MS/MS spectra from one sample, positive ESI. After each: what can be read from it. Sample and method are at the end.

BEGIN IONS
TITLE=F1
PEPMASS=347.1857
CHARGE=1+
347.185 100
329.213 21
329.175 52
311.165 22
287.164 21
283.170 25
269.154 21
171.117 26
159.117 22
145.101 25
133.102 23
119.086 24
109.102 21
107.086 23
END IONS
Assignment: Fragments: 329.175 C20H25O4+, 171.117 C13H15+. Ion formula C20H27O5+; adduct and structure open. (p = 0.99). RT = 522 s

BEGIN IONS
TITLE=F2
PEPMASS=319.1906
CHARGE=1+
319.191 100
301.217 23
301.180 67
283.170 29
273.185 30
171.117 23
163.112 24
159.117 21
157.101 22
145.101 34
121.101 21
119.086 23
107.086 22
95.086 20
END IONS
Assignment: Main product ions: 301.180 C19H25O3+, 283.170 C19H23O2+, 273.185 C18H25O2+, 163.112 C11H15O+, 145.101 C11H13+, 119.086 C9H11+. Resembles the [M+H]+ spectrum of parthenolide (C=C1C(=O)OC2C1CCC(C)=CCCC1(C)OC21, m/z 249.1485); the precursor differs by +C4H6O. So [M+H]+ of C19H26O4. The link is tentative. RT = 523 s

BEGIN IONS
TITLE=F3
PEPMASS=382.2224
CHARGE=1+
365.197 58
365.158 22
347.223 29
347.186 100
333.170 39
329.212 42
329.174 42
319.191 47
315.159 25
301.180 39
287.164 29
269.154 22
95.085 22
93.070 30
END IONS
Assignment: Fragments: 365.197 C20H29O6+, 347.186 C20H27O5+, 329.174 C20H25O4+, 319.191 C19H27O4+. Likely formula C20H28O6 ([M+NH4]+, ion C20H32NO6+). (p = 0.96). RT = 524 s

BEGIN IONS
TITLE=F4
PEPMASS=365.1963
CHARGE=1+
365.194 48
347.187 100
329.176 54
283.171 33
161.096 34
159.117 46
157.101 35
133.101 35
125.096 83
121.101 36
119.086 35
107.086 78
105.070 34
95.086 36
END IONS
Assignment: Peaks explained: 347.187 C20H27O5+, 329.176 C20H25O4+, 159.117 C12H15+, 125.096 C8H13O+, 121.101 C9H13+, 107.086 C8H11+. Ion formula C20H29O6+; adduct and structure open. (p = 1.00). RT = 524 s

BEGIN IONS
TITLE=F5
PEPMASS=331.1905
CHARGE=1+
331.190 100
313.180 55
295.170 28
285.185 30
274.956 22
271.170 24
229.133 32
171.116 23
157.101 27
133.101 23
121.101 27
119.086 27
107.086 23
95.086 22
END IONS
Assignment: Peaks explained: 313.180 C20H25O3+, 295.170 C20H23O2+, 285.185 C19H25O2+, 157.101 C12H13+. Ion formula C20H27O4+; adduct and structure open. (p = 1.00). RT = 525 s

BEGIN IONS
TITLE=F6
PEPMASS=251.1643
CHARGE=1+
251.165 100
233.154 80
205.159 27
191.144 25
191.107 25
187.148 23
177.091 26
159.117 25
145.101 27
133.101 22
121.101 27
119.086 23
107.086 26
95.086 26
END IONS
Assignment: Assigned ions: 233.154 C15H21O2+, 205.159 C14H21O+. Likely formula C15H22O3 ([M+H]+, ion C15H23O3+). (p = 0.91). RT = 525 s

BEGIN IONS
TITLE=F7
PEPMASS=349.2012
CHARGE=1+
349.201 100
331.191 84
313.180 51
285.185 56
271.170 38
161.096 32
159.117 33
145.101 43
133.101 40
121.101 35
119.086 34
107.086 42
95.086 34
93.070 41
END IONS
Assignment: Fragments: 331.191 C20H27O4+, 285.185 C19H25O2+. Ion formula C20H29O5+; adduct and structure open. (p = 1.00). RT = 525 s

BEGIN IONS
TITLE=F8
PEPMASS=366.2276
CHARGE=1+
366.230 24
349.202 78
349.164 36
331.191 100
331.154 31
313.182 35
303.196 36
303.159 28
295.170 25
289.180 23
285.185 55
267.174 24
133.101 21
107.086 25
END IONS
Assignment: Fragments: 349.202 C20H29O5+, 331.191 C20H27O4+, 285.185 C19H25O2+. Likely formula C20H28O5 ([M+NH4]+, ion C20H32NO5+). (p = 0.98). RT = 525 s

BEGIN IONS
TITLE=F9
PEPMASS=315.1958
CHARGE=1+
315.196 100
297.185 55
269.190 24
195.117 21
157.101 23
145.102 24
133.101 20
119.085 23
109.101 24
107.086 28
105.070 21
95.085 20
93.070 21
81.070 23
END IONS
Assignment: Assigned ions: 297.185 C20H25O2+, 145.102 C11H13+, 109.101 C8H13+, 107.086 C8H11+. Level 3: related to the [M+H-2H2O]+ ion of 7-hydroxy-10-(hydroxymethyl)-4,8,11,15-tetramethylbicyclo[11.2.0]pentadeca-4,8,14-trien-6-one, CC1=CC(=O)C(O)C(C)=CC(CO)C(C)CC2C=C(C)C2CC1, with +O2 (+31.9898 Da). That gives C20H27O3+. The formula is firmer than the structure. RT = 526 s

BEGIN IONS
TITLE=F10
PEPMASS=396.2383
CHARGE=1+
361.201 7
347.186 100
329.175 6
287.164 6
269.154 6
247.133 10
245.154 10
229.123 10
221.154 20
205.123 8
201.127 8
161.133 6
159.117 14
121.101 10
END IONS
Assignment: Likely formula C21H30O6 ([M+NH4]+, ion C21H34NO6+). (p = 0.99). RT = 527 s

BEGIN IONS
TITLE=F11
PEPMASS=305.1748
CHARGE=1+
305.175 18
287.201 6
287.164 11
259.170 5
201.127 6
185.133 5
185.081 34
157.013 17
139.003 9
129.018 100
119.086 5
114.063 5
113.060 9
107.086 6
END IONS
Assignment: Main product ions: 287.164 C18H23O3+, 185.081 C9H13O4+, 129.018 C5H5O4+. Ion formula C18H25O4+; adduct and structure open. (p = 1.00). RT = 527 s

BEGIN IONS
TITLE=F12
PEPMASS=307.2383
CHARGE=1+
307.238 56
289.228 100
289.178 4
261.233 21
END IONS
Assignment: Assigned ions: 289.228 C18H29N2O+, 261.233 C17H29N2+. Likely formula C18H30N2O2 ([M+H]+, ion C18H31N2O2+). (p = 0.73). RT = 528 s

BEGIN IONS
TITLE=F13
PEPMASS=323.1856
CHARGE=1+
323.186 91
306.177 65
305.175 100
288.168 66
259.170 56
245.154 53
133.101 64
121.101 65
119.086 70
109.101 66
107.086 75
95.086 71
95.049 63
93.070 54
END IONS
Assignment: Peaks explained: 305.175 C18H25O4+, 119.086 C9H11+, 107.086 C8H11+, 95.086 C7H11+. Ion formula C18H27O5+; adduct and structure open. (p = 1.00). RT = 529 s

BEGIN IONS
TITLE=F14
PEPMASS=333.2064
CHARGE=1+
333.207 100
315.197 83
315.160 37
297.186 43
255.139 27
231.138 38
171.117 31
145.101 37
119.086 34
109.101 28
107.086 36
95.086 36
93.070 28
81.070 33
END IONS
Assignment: Fragments: 315.197 C20H27O3+, 297.186 C20H25O2+. Ion formula C20H29O4+; adduct and structure open. (p = 1.00). RT = 529 s

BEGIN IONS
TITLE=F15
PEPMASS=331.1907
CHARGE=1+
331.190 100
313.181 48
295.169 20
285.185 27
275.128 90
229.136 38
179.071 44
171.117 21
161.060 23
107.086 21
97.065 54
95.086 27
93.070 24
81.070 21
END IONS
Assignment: Main product ions: 275.128 C16H19O4+, 97.065 C6H9O+. Ion formula C20H27O4+; adduct and structure open. (p = 1.00). RT = 530 s

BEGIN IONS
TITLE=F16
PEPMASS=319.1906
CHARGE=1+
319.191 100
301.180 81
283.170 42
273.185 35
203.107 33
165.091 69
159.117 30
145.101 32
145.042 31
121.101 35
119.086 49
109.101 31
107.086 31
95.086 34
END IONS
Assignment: Fragment formulas: 301.180 C19H25O3+, 283.170 C19H23O2+, 273.185 C18H25O2+, 165.091 C10H13O2+, 121.101 C9H13+, 119.086 C9H11+. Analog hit: 3,8,12,16-tetramethyl-7,18-dioxatricyclo[13.3.0.06,8]octadeca-2,11,15-trien-17-one | CC1=CCCC2(C)OC2CCC(C)=CC2OC(=O)C(C)=C2CC1 | [M+H]+ | delta +1.9793 | +O -CH2. So [M+H]+ of C19H26O4. The scaffold is a hypothesis. RT = 531 s

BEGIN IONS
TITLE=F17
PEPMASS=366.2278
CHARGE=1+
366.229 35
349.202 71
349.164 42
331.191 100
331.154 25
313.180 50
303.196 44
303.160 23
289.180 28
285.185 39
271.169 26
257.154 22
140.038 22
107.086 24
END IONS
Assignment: Assigned ions: 349.202 C20H29O5+, 331.191 C20H27O4+. Ion formula C20H32NO5+; adduct and structure open. (p = 1.00). RT = 532 s

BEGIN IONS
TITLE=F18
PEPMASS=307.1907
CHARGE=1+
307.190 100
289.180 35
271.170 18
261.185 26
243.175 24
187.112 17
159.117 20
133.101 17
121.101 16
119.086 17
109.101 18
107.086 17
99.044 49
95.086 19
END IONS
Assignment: Assigned ions: 289.180 C18H25O3+, 99.044 C5H7O2+. Ion formula C18H27O4+; adduct and structure open. (p = 1.00). RT = 533 s

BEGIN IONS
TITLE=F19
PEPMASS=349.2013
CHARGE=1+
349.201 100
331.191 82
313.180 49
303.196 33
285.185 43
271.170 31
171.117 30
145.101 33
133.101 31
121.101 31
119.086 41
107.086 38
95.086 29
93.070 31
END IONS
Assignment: Assigned ions: 331.191 C20H27O4+, 313.180 C20H25O3+, 303.196 C19H27O3+, 285.185 C19H25O2+, 119.086 C9H11+, 107.086 C8H11+. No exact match. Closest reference: 3,8,12,16-tetramethyl-7,18-dioxatricyclo[13.3.0.06,8]octadeca-2,11,15-trien-17-one, CC1=CCCC2(C)OC2CCC(C)=CC2OC(=O)C(C)=C2CC1 ([M+H]+ 317.2111), shifted by +31.9898 (+O2). That gives C20H28O5 ([M+H]+). The scaffold is a hypothesis. May be an in-source fragment of F17. RT = 534 s

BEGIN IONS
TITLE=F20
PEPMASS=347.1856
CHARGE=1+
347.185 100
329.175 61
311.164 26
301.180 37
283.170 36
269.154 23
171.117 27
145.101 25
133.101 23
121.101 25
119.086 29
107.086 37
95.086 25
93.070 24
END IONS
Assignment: Main product ions: 329.175 C20H25O4+, 301.180 C19H25O3+, 107.086 C8H11+. Ion formula C20H27O5+; adduct and structure open. (p = 1.00). RT = 534 s

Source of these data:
Source given for the study: environmental samples
Acquired on: Q Exactive
Study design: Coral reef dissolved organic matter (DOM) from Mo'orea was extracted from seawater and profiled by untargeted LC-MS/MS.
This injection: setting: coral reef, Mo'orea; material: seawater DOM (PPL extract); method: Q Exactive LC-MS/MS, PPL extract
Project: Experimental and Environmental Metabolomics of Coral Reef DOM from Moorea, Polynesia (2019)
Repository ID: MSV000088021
